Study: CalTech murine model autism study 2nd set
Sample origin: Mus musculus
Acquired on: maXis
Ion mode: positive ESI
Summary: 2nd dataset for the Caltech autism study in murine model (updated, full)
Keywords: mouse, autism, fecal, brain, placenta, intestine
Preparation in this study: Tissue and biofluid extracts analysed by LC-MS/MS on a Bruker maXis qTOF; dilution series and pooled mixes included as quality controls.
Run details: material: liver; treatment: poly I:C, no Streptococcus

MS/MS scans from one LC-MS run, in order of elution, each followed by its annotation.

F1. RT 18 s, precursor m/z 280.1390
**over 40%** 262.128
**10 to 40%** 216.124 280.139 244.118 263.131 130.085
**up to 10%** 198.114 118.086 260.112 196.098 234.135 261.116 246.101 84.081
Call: Likely formula C11H21NO7 ([M+H]+, ion C11H22NO7+). Likely class: Carboxylic acids and derivatives. Confidence 0.96.
Ranked candidates for C11H21NO7 [M+H]+: N-(1-Deoxy-1-fructosyl)valine, CC(C)C(NCC1(O)OC(CO)C(O)C1O)C(=O)O, p=0.15 | CC(C)C(NCC(=O)C(O)C(O)C(O)CO)C(=O)O, p=0.08 | N-(1-deoxy-fructopyranos-1-yl)-valine betaine, CC(C)C(NCC1(O)OCC(O)C(O)C1O)C(=O)O, p=0.07 | something else, p=0.70
Peak formulas, by exact mass: 280.139 C11H22NO7+ precursor | 262.128 C11H20NO6+ | 244.118 C11H18NO5+ | 234.135 C10H20NO5+ | 216.124 C10H18NO4+ | 198.114 C10H16NO3+ | 196.098 C10H14NO3+ | 118.086 C5H12NO2+

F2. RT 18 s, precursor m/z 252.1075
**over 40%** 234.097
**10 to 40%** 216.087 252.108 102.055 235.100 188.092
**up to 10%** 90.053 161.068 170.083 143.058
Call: Level 3: related to the [M+H]+ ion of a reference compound, O=CC(NCC(O)CO)C(O)C(O)C(O)CO, with -H2 (-2.0157 Da). Ion C9H18NO7+, neutral C9H17NO7. The link is tentative.
Peak formulas, by exact mass: 252.108 C9H18NO7+ precursor | 234.097 C9H16NO6+ | 216.087 C9H14NO5+ | 188.092 C8H14NO4+ | 102.055 C4H8NO2+

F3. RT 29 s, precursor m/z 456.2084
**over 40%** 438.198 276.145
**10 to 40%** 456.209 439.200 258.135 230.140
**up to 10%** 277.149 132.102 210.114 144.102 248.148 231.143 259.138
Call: Likely formula C18H33NO12 ([M+H]+, ion C18H34NO12+). Confidence 0.97.
Ranked candidates for C18H33NO12 [M+H]+: CC(C)CC(NCC1(O)OCC(O)C(OC2OC(CO)C(O)C(O)C2O)C1O)C(=O)O, p=0.30 | CC(C)CC(NCC1(O)OC(CO)C(OC2OC(CO)C(O)C(O)C2O)C1O)C(=O)O, p=0.20 | something else, p=0.50
Peak formulas, by exact mass: 456.209 C18H34NO12+ precursor | 438.198 C18H32NO11+ | 276.145 C12H22NO6+ | 258.135 C12H20NO5+ | 230.140 C11H20NO4+ | 210.114 C11H16NO3+ | 144.102 C7H14NO2+ | 132.102 C6H14NO2+

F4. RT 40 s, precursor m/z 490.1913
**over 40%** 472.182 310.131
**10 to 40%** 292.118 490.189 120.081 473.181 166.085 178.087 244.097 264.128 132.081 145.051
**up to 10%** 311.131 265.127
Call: Likely formula C21H31NO12 ([M+H]+, ion C21H32NO12+). Confidence 0.98.
Ranked candidates for C21H31NO12 [M+H]+: O=C(O)C(Cc1ccccc1)NCC1(O)OCC(O)C(OC2OC(CO)C(O)C(O)C2O)C1O, p=0.30 | O=C(O)C(Cc1ccccc1)NCC1(O)OC(CO)C(OC2OC(CO)C(O)C(O)C2O)C1O (in silico), p=0.05 | something else, p=0.65
Peak formulas, by exact mass: 490.189 C21H32NO12+ precursor | 472.182 C21H30NO11+ | 310.131 C15H20NO6+ | 292.118 C15H18NO5+ | 244.097 C14H14NO3+ | 178.087 C10H12NO2+ | 132.081 C9H10N+ | 120.081 C8H10N+

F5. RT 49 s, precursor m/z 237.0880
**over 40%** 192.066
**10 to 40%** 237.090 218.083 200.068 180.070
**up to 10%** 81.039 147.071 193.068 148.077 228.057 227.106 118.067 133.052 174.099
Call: Composition C11H13N2O4+; not identified further. Confidence 0.91.
Peak formulas, by exact mass: 237.090 C11H13N2O4+ precursor | 192.066 C10H10NO3+

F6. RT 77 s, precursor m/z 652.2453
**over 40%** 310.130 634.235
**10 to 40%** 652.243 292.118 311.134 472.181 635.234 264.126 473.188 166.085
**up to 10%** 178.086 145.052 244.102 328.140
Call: Likely formula C27H41NO17 ([M+H]+, ion C27H42NO17+). Confidence 0.95.
Peak formulas, by exact mass: 652.243 C27H42NO17+ precursor | 634.235 C27H40NO16+ | 473.188 C18H33O14+ | 472.181 C21H30NO11+ | 328.140 C15H22NO7+ | 310.130 C15H20NO6+ | 292.118 C15H18NO5+ | 244.102 C7H18NO8+ | 178.086 C10H12NO2+

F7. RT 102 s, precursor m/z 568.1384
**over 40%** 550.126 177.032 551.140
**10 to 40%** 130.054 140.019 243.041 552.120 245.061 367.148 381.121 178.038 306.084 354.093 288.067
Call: Best formula C25H19F2N7O7 as [M+H]+; not identified further.
Peak formulas, by exact mass: 552.120 C25H18F2N6O7+• | 551.140 C25H19F2N7O6+• | 550.126 C25H18F2N7O6+ | 140.019 C2H6NO6+

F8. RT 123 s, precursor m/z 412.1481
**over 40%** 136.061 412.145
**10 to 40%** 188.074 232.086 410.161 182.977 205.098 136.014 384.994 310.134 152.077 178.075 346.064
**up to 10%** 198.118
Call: Unknown.

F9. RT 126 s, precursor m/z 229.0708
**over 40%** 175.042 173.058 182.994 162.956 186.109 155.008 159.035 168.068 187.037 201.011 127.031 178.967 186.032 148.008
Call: No confident match or formula.

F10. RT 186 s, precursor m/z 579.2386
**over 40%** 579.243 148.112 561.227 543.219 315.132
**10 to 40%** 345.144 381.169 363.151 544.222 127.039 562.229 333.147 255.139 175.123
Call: Best formula C24H29F3N10O4 as [M+H]+; not identified further.
Peak formulas, by exact mass: 579.243 C24H30F3N10O4+ precursor | 561.227 C24H28F3N10O3+ | 543.219 C24H26F3N10O2+ | 175.123 C11H15N2+ | 148.112 C10H14N+ | 127.039 C6H7O3+

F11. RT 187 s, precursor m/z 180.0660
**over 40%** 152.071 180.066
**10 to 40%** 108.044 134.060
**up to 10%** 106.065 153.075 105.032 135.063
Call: Composition C9H10NO3+; not identified further. Confidence 0.92.
Peak formulas, by exact mass: 180.066 C9H10NO3+ precursor | 152.071 C8H10NO2+ | 134.060 C8H8NO+ | 108.044 C6H6NO+ | 106.065 C7H8N+

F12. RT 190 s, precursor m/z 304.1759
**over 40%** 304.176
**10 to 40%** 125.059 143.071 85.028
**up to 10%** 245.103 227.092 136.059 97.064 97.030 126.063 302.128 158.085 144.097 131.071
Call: Composition C14H26NO6+; not identified further. Likely class: Fatty Acyls. Confidence 1.00.
Peak formulas, by exact mass: 304.176 C14H26NO6+ precursor | 245.103 C11H17O6+ | 227.092 C11H15O5+ | 143.071 C7H11O3+ | 131.071 C6H11O3+ | 125.059 C7H9O2+ | 97.064 C6H9O+ | 85.028 C4H5O2+

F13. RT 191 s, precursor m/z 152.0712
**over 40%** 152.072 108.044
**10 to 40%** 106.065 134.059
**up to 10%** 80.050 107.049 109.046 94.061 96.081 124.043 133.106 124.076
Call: Composition C8H10NO2+; not identified further. Confidence 1.00.
Ranked candidates for C8H11NO3 [M+H-H2O]+: 1-(2-hydroxyethyl)-5-(hydroxymethyl)pyrrole-2-carbaldehyde, O=Cc1ccc(CO)n1CCO, p=0.11 | something else, p=0.89
Peak formulas, by exact mass: 152.072 C8H10NO2+ precursor | 124.076 C7H10NO+ | 108.044 C6H6NO+ | 107.049 C7H7O+ | 106.065 C7H8N+ | 96.081 C6H10N+ | 80.050 C5H6N+

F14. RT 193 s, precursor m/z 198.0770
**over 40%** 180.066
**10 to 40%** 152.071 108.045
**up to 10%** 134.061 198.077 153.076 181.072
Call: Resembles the [M+H]+ spectrum of DIBOA (O=C1C(O)Oc2ccccc2N1O, m/z 182.0448); the precursor differs by +CH4. Ion C9H12NO4+, neutral C9H11NO4. The formula is firmer than the structure.
Peak formulas, by exact mass: 198.077 C9H12NO4+ precursor | 180.066 C9H10NO3+ | 152.071 C8H10NO2+ | 134.061 C8H8NO+ | 108.045 C6H6NO+

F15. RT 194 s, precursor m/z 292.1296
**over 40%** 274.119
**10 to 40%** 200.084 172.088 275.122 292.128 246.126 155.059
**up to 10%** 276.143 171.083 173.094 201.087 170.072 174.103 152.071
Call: Likely formula C14H17N3O4 ([M+H]+, ion C14H18N3O4+). Confidence 0.88.
Peak formulas, by exact mass: 292.128 C14H18N3O4+ precursor | 274.119 C14H16N3O3+ | 200.084 C13H12O2+• | 174.103 C10H12N3+ | 172.088 C10H10N3+ | 170.072 C10H8N3+ | 155.059 C7H9NO3+• | 152.071 C8H10NO2+

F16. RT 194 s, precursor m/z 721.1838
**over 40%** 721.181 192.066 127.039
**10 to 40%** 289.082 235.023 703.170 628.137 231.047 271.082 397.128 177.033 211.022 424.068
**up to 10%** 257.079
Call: C29H36F2N2O15P+ fits the precursor and fragments; [M+H]+ of C29H35F2N2O15P. Structure not assigned.
Peak formulas, by exact mass: 721.181 C29H36F2N2O15P+ precursor | 703.170 C29H34F2N2O14P+ | 127.039 C6H7O3+

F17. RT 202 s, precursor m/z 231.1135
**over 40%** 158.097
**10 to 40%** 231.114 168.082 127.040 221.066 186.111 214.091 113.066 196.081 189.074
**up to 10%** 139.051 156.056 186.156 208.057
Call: Composition C13H15N2O2+; not identified further. Confidence 0.97.
Ranked candidates for C13H14N2O2 [M+H]+: Tetrahydroharman-3-carboxylic acid, CC1NC(C(=O)O)Cc2c1[nH]c1ccccc21, p=0.14 | something else, p=0.86
Peak formulas, by exact mass: 231.114 C13H15N2O2+ precursor | 168.082 C12H10N+ | 158.097 C11H12N+ | 139.051 C6H7N2O2+

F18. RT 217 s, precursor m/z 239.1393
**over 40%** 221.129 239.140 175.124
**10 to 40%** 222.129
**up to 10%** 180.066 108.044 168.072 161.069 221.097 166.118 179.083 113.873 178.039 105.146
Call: Composition C12H19N2O3+; not identified further. Confidence 0.95.
Peak formulas, by exact mass: 239.140 C12H19N2O3+ precursor | 221.129 C12H17N2O2+ | 180.066 C9H10NO3+ | 175.124 C11H15N2+ | 108.044 C6H6NO+

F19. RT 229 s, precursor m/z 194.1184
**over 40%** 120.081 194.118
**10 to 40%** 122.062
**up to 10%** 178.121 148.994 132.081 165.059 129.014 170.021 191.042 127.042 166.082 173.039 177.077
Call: Likely formula C11H15NO2 ([M+H]+, ion C11H16NO2+). Confidence 0.95.
Ranked candidates for C11H15NO2 [M+H]+: Ethyl L-phenylalanate, CCOC(=O)C(N)Cc1ccccc1, p=0.10 | something else, p=0.90
Peak formulas, by exact mass: 194.118 C11H16NO2+ precursor | 132.081 C9H10N+ | 120.081 C8H10N+

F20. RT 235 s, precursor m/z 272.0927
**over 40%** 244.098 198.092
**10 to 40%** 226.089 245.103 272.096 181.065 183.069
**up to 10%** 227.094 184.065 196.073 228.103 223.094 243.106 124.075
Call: Composition C15H14NO4+; not identified further. Confidence 0.91.
Peak formulas, by exact mass: 244.098 C14H14NO3+ | 228.103 C14H14NO2+ | 198.092 C13H12NO+ | 183.069 C12H9NO+• | 181.065 C13H9O+ | 124.075 C7H10NO+

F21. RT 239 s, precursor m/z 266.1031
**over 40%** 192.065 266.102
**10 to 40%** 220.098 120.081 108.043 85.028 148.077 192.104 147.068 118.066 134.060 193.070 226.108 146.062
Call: Composition C13H16NO5+; not identified further. Confidence 0.96.
Peak formulas, by exact mass: 266.102 C13H16NO5+ precursor | 220.098 C12H14NO3+ | 192.065 C10H10NO3+ | 148.077 C9H10NO+ | 147.068 C9H9NO+• | 134.060 C8H8NO+ | 120.081 C8H10N+ | 118.066 C8H8N+ | 85.028 C4H5O2+

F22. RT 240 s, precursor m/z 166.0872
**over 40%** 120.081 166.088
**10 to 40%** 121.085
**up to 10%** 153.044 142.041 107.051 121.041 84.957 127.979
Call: Composition C9H12NO2+; not identified further. Possibly formed in the source. Confidence 1.00.
Peak formulas, by exact mass: 166.088 C9H12NO2+ precursor | 120.081 C8H10N+

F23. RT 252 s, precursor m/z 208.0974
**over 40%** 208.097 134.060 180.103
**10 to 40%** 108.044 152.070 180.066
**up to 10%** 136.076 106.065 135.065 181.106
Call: Composition C11H14NO3+; not identified further. Confidence 1.00.
Peak formulas, by exact mass: 208.097 C11H14NO3+ precursor | 180.103 C10H14NO2+ | 180.066 C9H10NO3+ | 136.076 C8H10NO+ | 134.060 C8H8NO+ | 108.044 C6H6NO+ | 106.065 C7H8N+

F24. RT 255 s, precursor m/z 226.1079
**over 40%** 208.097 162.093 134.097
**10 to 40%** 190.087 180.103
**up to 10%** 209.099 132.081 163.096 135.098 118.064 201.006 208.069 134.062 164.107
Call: Likely formula C11H15NO4 ([M+H]+, ion C11H16NO4+). Confidence 0.95.
Peak formulas, by exact mass: 208.097 C11H14NO3+ | 190.087 C11H12NO2+ | 180.103 C10H14NO2+ | 164.107 C10H14NO+ | 134.097 C9H12N+ | 132.081 C9H10N+

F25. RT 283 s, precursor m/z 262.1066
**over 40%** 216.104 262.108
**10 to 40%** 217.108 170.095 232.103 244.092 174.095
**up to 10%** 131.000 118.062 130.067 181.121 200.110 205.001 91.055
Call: No annotation.

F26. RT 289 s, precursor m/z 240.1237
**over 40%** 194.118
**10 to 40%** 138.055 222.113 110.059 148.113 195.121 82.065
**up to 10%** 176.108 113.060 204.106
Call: Likely formula C12H17NO4 ([M+H]+, ion C12H18NO4+). Confidence 0.98.
Peak formulas, by exact mass: 222.113 C12H16NO3+ | 194.118 C11H16NO2+ | 176.108 C11H14NO+ | 148.113 C10H14N+ | 138.055 C7H8NO2+ | 113.060 C6H9O2+ | 110.059 C6H8NO+ | 82.065 C5H8N+

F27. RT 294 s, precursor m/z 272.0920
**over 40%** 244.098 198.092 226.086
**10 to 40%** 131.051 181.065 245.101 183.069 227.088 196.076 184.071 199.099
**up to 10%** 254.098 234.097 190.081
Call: Composition C15H14NO4+; not identified further. Confidence 0.96.
Peak formulas, by exact mass: 244.098 C14H14NO3+ | 226.086 C14H12NO2+ | 199.099 C13H13NO+• | 198.092 C13H12NO+ | 196.076 C13H10NO+ | 183.069 C12H9NO+• | 181.065 C13H9O+

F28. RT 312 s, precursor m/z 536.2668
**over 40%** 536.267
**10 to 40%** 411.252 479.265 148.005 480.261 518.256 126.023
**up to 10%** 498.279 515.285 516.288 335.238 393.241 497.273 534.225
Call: Composition C26H43NNaO7S+; not identified further. Likely class: Steroids and steroid derivatives. Confidence 0.98.
Ranked candidates for C26H43NO7S [M+Na]+: 7-oxo-taurodeoxycholate, CC(CCC(=O)NCCS(=O)(=O)O)C1CCC2C3C(=O)CC4CC(O)CCC4(C)C3CC(O)C12C, p=0.15 | CC(CCC(=O)NCCS(=O)(=O)O)C1CCC2C3C(O)CC4CC(=O)CCC4(C)C3CC(O)C12C, p=0.03 | something else, p=0.82
Peak formulas, by exact mass: 536.267 C26H43NNaO7S+ precursor | 518.256 C26H41NNaO6S+ | 411.252 C24H36NaO4+ | 148.005 C2H7NNaO3S+ | 126.023 C2H8NO3S+

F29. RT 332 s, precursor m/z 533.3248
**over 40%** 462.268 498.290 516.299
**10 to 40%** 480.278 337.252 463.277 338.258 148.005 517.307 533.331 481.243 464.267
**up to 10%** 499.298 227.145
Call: Tentative: Taurocholic acid (C26H45NO7S, [M+NH4]+), CC(CCC(=O)NCCS(=O)(=O)O)C1CCC2C3C(O)CC4CC(O)CCC4(C)C3CC(O)C12C, or a close isomer.
Peak formulas, by exact mass: 533.331 C26H49N2O7S+ precursor | 516.299 C26H46NO7S+ | 498.290 C26H44NO6S+ | 480.278 C26H42NO5S+ | 463.277 C26H41NO4S+• | 462.268 C26H40NO4S+ | 338.258 C19H34N2O3+• | 227.145 C16H19O+

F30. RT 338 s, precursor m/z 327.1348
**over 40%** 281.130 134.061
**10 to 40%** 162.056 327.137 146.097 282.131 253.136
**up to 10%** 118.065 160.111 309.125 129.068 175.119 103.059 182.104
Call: Likely formula C18H18N2O4 ([M+H]+, ion C18H19N2O4+). Likely class: Carboxylic acids and derivatives. Confidence 0.93.
Peak formulas, by exact mass: 327.137 C18H19N2O4+ precursor | 309.125 C18H17N2O3+ | 281.130 C17H17N2O2+ | 162.056 C9H8NO2+ | 146.097 C10H12N+ | 134.061 C8H8NO+ | 118.065 C8H8N+

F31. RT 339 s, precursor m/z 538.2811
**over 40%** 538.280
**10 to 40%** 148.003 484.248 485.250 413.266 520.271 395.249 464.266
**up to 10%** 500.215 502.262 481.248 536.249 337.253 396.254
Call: [M+Na]+ of C26H45NO7S: Taurocholic acid, CC(CCC(=O)NCCS(=O)(=O)O)C1CCC2C3C(O)CC4CC(O)CCC4(C)C3CC(O)C12C, or an isomer much like it. Likely class: Steroids and steroid derivatives. Confidence 0.93.
Ranked candidates for C26H45NO7S [M+Na]+: Taurocholic acid, CC(CCC(=O)NCCS(=O)(=O)O)C1CCC2C3C(O)CC4CC(O)CCC4(C)C3CC(O)C12C, p=0.17 | CC(CCC(=O)NCCS(=O)(=O)O)C1CCC2C3C(O)CC4CC(O)CCC4(C)C3(O)CCC12C, p=0.08 | CC(CC(=O)NCCS(=O)(=O)O)CC1CCC2C3C(O)CC4CC(O)CCC4(C)C3CC(O)C12C, p=0.07 | CC(CCC(=O)NCCS(=O)(=O)O)C1CCC2C3CC(O)C4CC(O)CCC4(C)C3CC(O)C12C, p=0.07 | something else, p=0.61
Peak formulas, by exact mass: 538.280 C26H45NNaO7S+ precursor | 520.271 C26H43NNaO6S+ | 413.266 C24H38NaO4+ | 395.249 C19H39O6S+

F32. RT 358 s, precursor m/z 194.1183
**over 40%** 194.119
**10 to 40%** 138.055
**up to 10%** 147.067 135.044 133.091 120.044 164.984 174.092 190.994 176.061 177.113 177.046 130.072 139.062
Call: Composition C11H16NO2+; not identified further. Possibly formed in the source. Confidence 0.99.
Peak formulas, by exact mass: 194.119 C11H16NO2+ precursor | 138.055 C7H8NO2+ | 135.044 C8H7O2+ | 120.044 C7H6NO+

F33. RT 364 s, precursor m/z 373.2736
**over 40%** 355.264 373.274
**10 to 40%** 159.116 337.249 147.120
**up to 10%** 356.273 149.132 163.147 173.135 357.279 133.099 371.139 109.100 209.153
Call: Composition C24H37O3+; not identified further. Likely class: Steroids and steroid derivatives. Confidence 0.99.
Peak formulas, by exact mass: 373.274 C24H37O3+ precursor | 355.264 C24H35O2+
